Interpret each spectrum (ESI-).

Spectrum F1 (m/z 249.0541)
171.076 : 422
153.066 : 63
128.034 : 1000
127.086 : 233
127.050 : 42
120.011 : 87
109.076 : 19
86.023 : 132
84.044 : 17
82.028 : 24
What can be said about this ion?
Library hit: gamma-Glutamylcysteine; C8H14N2O5S; [M-H]-; NC(CCC(O)=NC(CS)C(=O)O)C(=O)O. Compound class: Organic acids and derivatives > Carboxylic acids and derivatives. Elutes at 463 s. Collision energy 35.
Peak formulas, by exact mass: 171.076 C7H11N2O3- loss of CH2O2S

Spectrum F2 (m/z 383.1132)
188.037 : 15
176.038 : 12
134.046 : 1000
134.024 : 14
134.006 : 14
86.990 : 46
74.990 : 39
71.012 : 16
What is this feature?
[M-H]-, C14H20N6O5S, Nc1ncnc2c1ncn2C1OC(CSCCC(N)C(=O)O)C(O)C1O, S-adenosylhomocysteine [level 2]. Elutes at 392 s. Collision energy 35.
Peak formulas, by exact mass: 134.046 C4H8NO4-; 176.038 C6H10NO3S-

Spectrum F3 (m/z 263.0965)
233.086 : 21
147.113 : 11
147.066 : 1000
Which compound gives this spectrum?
C12H15N4OS-; most likely C12H16N4OS as [M-H]-. No structure assigned. Confidence 0.97. Elutes at 748 s. Collision energy 35.
Peak formulas, by exact mass: 147.066 C7H7N4-

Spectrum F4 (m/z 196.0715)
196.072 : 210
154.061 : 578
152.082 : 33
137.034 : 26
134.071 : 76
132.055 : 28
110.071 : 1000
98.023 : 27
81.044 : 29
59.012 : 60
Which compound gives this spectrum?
Neutral formula C8H11N3O3 ([M-H]-); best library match N-Acetylhistidine, SMILES CC(=O)NC(Cc1cnc[nH]1)C(=O)O. Elutes at 299 s. Collision energy 35.
Peak formulas, by exact mass: 152.082 C7H10N3O- loss of CO2; 154.061 C6H8N3O2- loss of C2H2O; 196.072 C8H10N3O3- (precursor)

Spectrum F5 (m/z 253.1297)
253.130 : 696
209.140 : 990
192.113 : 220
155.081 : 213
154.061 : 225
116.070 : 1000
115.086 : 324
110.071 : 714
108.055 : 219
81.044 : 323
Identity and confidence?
C11H17N4O3-; most likely C11H18N4O3 as [M-H]-. No structure assigned. Likely class: Carboxylic acids and derivatives. Confidence 0.99. Elutes at 230 s. Collision energy 35.
Ranked candidates for C11H18N4O3 [M-H]-: valylhistidine, CC(C)C(N)C(=O)NC(Cc1cnc[nH]1)C(=O)O, p=41%; histidyl-dl-valine, CC(C)C(NC(=O)C(N)Cc1cnc[nH]1)C(=O)O, p=4%; other, p=55%
Peak formulas, by exact mass: 154.061 C6H8N3O2- loss of C5H9NO; 155.081 C7H11N2O2- loss of C4H6N2O; 192.113 C10H14N3O- loss of CH3NO2; 209.140 C10H17N4O- loss of CO2; 253.130 C11H17N4O3- (precursor)

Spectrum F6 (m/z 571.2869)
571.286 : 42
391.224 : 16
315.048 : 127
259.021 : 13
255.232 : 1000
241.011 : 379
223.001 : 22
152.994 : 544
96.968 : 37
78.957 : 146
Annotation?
Fragments are those of a lysophosphatidylinositol. Mass fits LPI 16:0, C25H49O12P, as [M-H]-. Elutes at 107 s. Collision energy 35.
Peak formulas, by exact mass: 241.011 C6H10O8P-; 255.232 C16H31O2-; 315.048 C9H16O10P-; 571.286 C25H48O12P- (precursor)

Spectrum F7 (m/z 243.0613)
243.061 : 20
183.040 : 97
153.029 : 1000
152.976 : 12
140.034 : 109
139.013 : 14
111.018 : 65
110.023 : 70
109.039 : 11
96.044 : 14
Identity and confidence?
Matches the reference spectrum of Pseudouridine. Formula C9H12N2O6, ion [M-H]-, structure O=c1[nH]cc(C2OC(CO)C(O)C2O)c(=O)[nH]1. Compound class: Nucleoside and nucleotide analogues. Elutes at 335 s. Collision energy 35.
Peak formulas, by exact mass: 183.040 C7H7N2O4- loss of C2H4O2; 243.061 C9H11N2O6- (precursor)

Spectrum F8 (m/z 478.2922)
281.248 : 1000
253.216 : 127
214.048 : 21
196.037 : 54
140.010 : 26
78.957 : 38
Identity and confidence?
[M-H]- of LPE 18:1, C23H46NO7P (rule-based lipid annotation). Elutes at 109 s. Collision energy 35.
Peak formulas, by exact mass: 196.037 C5H11NO5P-; 253.216 C16H29O2-; 281.248 C18H33O2-

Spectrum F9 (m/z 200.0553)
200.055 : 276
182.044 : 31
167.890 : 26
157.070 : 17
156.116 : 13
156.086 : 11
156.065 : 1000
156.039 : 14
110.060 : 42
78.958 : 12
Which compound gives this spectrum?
Tentative composition C8H10NO5-. Confidence 0.55. Elutes at 499 s. Collision energy 35.
Peak formulas, by exact mass: 110.060 C6H8NO- loss of C2H2O4; 156.065 C7H10NO3- loss of CO2; 200.055 C8H10NO5- (precursor)

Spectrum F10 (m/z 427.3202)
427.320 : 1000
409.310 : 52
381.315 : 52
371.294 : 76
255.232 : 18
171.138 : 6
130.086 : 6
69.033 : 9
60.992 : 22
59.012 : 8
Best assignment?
The ion is C28H43O3-. Confidence 0.92. Elutes at 101 s. Collision energy 35.
Peak formulas, by exact mass: 171.138 C10H19O2-; 255.232 C16H31O2-; 371.294 C25H39O2- loss of C3H4O; 381.315 C27H41O- loss of CH2O2; 409.310 C28H41O2- loss of H2O; 427.320 C28H43O3- (precursor)

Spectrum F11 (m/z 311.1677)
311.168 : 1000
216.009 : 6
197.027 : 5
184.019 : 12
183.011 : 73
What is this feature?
C17H27O3S-; most likely C17H28O3S as [M-H]-. No structure assigned. Likely class: Benzene and substituted derivatives. Confidence 0.99. Elutes at 90 s. Collision energy 35.
Ranked candidates for C17H28O3S [M-H]-: 4-undecan-3-ylbenzenesulfonic acid, CCCCCCCCC(CC)c1ccc(S(=O)(=O)O)cc1, p=13%; 4-undecan-6-ylbenzenesulfonic acid, CCCCCC(CCCCC)c1ccc(S(=O)(=O)O)cc1, p=11%; C11-LAS, CCCCCCC(CCCC)c1ccc(S(=O)(=O)O)cc1, p=7%; 4-undecan-2-ylbenzenesulfonic acid, CCCCCCCCCC(C)c1ccc(S(=O)(=O)O)cc1, p=7%; other, p=62%
Peak formulas, by exact mass: 183.011 C8H7O3S-; 184.019 C8H8O3S-•; 197.027 C9H9O3S-; 311.168 C17H27O3S- (precursor)

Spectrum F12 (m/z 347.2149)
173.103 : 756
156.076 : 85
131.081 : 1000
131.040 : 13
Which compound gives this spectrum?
The ion is C12H27N8O4-. Confidence 1.00. Elutes at 731 s. Collision energy 35.

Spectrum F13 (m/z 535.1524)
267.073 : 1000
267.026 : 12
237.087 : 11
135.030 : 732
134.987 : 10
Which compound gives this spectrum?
The ion is C20H23N8O10-. Likely class: Purine nucleosides. Confidence 0.99. Elutes at 304 s. Collision energy 35.
Peak formulas, by exact mass: 135.030 C4H7O5-

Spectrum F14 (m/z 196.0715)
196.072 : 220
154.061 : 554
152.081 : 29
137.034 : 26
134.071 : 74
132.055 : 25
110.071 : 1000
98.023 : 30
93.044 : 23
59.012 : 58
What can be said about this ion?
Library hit: N-Acetylhistidine; C8H11N3O3; [M-H]-; CC(=O)NC(Cc1cnc[nH]1)C(=O)O. Class: Organic acids and derivatives / Carboxylic acids and derivatives. Elutes at 276 s. Collision energy 35.
Peak formulas, by exact mass: 137.034 C6H5N2O2- from *C(Cc1cnc[nH]1)C(=O)O; 154.061 C6H8N3O2- loss of C2H2O; 196.072 C8H10N3O3- (precursor)

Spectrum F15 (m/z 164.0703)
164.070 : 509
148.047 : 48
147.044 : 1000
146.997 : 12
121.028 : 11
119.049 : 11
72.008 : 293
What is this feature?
[M-H]- of Phenylalanine (C9H11NO2); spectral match. NC(Cc1ccccc1)C(=O)O. Elutes at 230 s. Collision energy 35.
Peak formulas, by exact mass: 119.049 C8H7O- loss of CH3NO; 121.028 C7H5O2- loss of C2H5N; 147.044 C9H7O2- loss of NH3; 164.070 C9H10NO2- (precursor)

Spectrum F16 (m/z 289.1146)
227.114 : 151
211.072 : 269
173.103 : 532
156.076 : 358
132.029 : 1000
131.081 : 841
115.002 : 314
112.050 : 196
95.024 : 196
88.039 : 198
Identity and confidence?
Putatively Argininosuccinic acid (C10H18N4O6, [M-H]-): C(CC(=O)O)(NC(=N)NCCCC(N)C(=O)O)C(=O)O. Class: Organic acids and derivatives / Carboxylic acids and derivatives. Elutes at 584 s. Collision energy 35.
Peak formulas, by exact mass: 156.076 C6H10N3O2- from *C(=N)NCCCC(N)C(=O)O; 173.103 C6H13N4O2- from *NC(=N)NCCCC(N)C(=O)O; 211.072 C9H11N2O4- loss of CH6N2O2; 227.114 C9H15N4O3- loss of CH2O3

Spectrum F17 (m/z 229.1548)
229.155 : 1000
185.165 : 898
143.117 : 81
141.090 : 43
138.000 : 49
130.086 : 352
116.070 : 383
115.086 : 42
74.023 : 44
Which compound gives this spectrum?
C11H21N2O3-; most likely C11H22N2O3 as [M-H]-. No structure assigned. Confidence 0.99. Elutes at 119 s. Collision energy 35.
Ranked candidates for C11H22N2O3 [M-H]-: Valylleucine, CC(C)CC(NC(=O)C(N)C(C)C)C(=O)O, p=24%; ValylIsoleucine, CCC(C)C(NC(=O)C(N)C(C)C)C(=O)O, p=15%; Leucylvaline, CC(C)CC(N)C(=O)NC(C(=O)O)C(C)C, p=3%; other, p=58%
Peak formulas, by exact mass: 115.086 C5H11N2O-; 130.086 C6H12NO2- loss of C5H9NO; 185.165 C10H21N2O- loss of CO2; 229.155 C11H21N2O3- (precursor)

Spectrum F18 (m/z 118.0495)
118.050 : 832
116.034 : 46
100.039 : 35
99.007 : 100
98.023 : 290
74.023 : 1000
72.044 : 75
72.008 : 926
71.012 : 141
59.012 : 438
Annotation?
No confident match or formula. Elutes at 455 s. Collision energy 35.

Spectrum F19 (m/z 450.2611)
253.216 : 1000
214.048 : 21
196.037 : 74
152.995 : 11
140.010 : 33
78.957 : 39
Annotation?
Level 3: LPE 16:1 | C21H42NO7P | [M-H]-. Elutes at 104 s. Collision energy 35.
Peak formulas, by exact mass: 196.037 C5H11NO5P-; 253.216 C16H29O2-

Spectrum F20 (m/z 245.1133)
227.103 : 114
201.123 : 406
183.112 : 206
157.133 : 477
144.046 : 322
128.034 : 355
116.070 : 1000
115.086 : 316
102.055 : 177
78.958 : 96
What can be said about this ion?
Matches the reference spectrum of Val-Glu. Formula C10H18N2O5, ion [M-H]-, structure CC(C)C(N)C(=O)NC(CCC(=O)O)C(=O)O. Elutes at 426 s. Collision energy 40.
Peak formulas, by exact mass: 157.133 C8H17N2O- loss of C2O4; 183.112 C9H15N2O2- loss of CH2O3; 201.123 C9H17N2O3- loss of CO2; 227.103 C10H15N2O4- loss of H2O

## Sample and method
Organism: Saccharomyces cerevisiae
Mass spectrometer: Thermo Q Exactive Orbitrap
Preparation in this study: Cells washed with ammonium acetate, extracted in 80% methanol at -80C, dried and reconstituted in 50% acetonitrile; HILIC (ZIC-pHILIC, pH 9.7) on Vanquish UHPLC with Q Exactive, polarity switching, full scan 70-1000.
Run details: medium: yeast Synthetic Complete Medium; material: yeast cells; genotype: wild type; extract: 80% methanol
Data set: A pathogenic role for histone H3 copper reductase activity in a yeast model of Friedreich’s Ataxia
Repository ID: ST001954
